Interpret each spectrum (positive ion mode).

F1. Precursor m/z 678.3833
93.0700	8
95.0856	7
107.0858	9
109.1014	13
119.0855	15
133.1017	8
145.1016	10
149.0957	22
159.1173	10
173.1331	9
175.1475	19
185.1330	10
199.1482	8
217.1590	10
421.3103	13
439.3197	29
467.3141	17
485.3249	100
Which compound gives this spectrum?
Likely formula C36H52O11 ([M+NH4]+, ion C36H56NO11+). It comes off at 5.8 min.

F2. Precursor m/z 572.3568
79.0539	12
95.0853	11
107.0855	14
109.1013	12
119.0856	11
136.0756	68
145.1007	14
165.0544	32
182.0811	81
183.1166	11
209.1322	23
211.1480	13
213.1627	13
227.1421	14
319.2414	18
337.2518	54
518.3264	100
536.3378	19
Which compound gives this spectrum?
Tyr-CA, C33H49NO7, [M+H]+, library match (level 2). SMILES CC(CCC(=O)NC(Cc1ccc(O)cc1)C(=O)O)C1CCC2C3C(O)CC4CC(O)CCC4(C)C3CC(O)C12C The isomer Tyr-aMCA (CC(CCC(=O)NC(Cc1ccc(O)cc1)C(=O)O)C1CCC2C3C(O)C(O)C4CC(O)CCC4(C)C3CCC12C) fits about as well. It comes off at 5.8 min.

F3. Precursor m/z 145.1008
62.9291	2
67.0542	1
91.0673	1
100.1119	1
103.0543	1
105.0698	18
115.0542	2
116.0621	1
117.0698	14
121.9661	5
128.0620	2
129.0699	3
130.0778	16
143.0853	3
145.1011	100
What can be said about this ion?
Ion formula C11H13+; adduct and structure open. It comes off at 6.1 min.

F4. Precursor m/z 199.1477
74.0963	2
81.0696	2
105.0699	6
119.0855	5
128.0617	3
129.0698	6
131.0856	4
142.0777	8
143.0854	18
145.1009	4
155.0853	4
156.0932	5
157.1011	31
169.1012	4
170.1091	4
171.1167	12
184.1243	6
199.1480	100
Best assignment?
Ion formula C15H19+; adduct and structure open. It comes off at 6.1 min.

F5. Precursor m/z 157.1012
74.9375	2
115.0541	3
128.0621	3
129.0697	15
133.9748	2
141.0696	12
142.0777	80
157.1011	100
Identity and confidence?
Ion formula C12H13+; adduct and structure open. Co-elutes with F4, which gives this ion as a fragment: possibly formed in the source. It comes off at 6.1 min.

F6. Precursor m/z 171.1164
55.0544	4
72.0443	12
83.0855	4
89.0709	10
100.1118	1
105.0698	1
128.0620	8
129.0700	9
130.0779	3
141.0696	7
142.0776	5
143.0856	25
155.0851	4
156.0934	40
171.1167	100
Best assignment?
Ion formula C13H15+; adduct and structure open. It comes off at 6.2 min.

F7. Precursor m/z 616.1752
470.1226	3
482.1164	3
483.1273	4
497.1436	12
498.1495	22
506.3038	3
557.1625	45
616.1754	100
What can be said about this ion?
Unknown. It comes off at 6.2 min.

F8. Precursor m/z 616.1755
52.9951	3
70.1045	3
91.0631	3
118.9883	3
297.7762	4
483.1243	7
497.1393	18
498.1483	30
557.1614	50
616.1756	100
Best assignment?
Unknown. It comes off at 6.2 min.

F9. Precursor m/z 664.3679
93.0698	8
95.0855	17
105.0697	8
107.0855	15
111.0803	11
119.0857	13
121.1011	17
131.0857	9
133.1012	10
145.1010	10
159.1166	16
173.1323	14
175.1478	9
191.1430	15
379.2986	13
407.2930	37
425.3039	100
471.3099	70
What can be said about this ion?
Likely formula C35H50O11 ([M+NH4]+, ion C35H54NO11+). It comes off at 6.3 min.

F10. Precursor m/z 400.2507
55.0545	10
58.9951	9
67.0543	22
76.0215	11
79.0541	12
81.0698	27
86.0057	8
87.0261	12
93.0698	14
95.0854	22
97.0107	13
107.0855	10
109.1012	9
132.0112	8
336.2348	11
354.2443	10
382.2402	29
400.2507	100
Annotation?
Ion formula C21H38NO4S+; adduct and structure open. It comes off at 6.5 min.

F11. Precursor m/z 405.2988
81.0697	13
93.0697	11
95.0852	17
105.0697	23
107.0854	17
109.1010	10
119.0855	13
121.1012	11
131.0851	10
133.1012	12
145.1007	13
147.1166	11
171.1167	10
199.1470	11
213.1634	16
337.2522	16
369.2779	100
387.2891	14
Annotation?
Ion formula C25H41O4+; adduct and structure open. Class: Steroids and steroid derivatives. It comes off at 6.9 min.

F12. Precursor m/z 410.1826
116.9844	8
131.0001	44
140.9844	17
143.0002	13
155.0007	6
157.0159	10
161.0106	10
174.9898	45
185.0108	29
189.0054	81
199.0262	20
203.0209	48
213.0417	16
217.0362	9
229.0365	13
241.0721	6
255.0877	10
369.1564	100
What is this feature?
No annotation. It comes off at 7.2 min.

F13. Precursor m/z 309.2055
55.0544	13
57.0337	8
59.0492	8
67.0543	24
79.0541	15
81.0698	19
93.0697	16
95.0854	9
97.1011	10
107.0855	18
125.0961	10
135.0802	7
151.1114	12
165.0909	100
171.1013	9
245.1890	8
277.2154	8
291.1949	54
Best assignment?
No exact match. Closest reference: FA 18:4;O ([M+H]+ 293.2111), shifted by +15.9949 (+O). So [M+H]+ of C18H28O4. The formula is firmer than the structure. It comes off at 7.2 min.

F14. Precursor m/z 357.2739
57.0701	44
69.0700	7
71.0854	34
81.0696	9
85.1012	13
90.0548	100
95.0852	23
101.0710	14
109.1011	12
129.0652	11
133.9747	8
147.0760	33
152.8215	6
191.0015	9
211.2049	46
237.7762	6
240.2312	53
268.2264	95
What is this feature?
Likely formula C19H36N2O4 ([M+H]+, ion C19H37N2O4+). Class: Carboxylic acids and derivatives. It comes off at 7.5 min.
Possible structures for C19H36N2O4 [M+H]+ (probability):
- CCCCCCCCCCCCCC(=O)NCC(=O)NC(C)C(=O)O (in silico): 13%
- CCCCCCCCCCCCCC(=O)NC(C)C(=O)NCC(=O)O (in silico): 9%
- none of these: 78%

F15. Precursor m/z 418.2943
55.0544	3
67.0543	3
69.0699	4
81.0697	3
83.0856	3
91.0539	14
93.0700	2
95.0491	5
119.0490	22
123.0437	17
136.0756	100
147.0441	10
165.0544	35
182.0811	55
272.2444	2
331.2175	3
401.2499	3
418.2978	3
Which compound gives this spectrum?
Likely formula C25H39NO4 ([M+H]+, ion C25H40NO4+). Class: Carboxylic acids and derivatives. It comes off at 7.8 min.

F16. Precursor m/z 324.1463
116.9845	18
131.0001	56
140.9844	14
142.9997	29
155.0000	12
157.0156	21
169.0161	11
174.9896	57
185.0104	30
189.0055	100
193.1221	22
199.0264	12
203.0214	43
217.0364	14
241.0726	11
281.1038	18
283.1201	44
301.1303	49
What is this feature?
Unknown. It comes off at 8.0 min.

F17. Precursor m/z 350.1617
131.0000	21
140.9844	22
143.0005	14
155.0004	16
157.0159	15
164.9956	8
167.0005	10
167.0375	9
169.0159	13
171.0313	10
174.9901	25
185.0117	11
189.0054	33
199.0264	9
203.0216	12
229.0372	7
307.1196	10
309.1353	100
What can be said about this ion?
No annotation. It comes off at 8.2 min.

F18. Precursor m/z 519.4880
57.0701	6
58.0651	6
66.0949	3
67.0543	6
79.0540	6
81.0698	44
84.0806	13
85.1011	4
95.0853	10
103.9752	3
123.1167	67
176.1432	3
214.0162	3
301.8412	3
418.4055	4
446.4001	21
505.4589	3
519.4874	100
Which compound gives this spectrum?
Ion formula C33H63N2O2+; adduct and structure open. It comes off at 8.2 min.

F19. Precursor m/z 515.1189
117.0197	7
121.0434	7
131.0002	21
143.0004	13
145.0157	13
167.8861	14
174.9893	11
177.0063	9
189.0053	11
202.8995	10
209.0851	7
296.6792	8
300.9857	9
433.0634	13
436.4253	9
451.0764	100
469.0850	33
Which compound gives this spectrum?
No annotation. It comes off at 8.4 min.

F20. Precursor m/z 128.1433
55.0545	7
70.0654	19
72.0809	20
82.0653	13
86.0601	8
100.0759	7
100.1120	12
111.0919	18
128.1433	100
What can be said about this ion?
Ion formula C8H18N+; adduct and structure open. It comes off at 9.1 min.

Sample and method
Organism: Mus musculus
Instrument: Q Exactive
Preparation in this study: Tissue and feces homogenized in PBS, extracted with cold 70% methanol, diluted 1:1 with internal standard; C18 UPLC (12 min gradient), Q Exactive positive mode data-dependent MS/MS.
Material: ileum
Extract: 70% methanol
Project: BAAT knockout mouse metabolome
MassIVE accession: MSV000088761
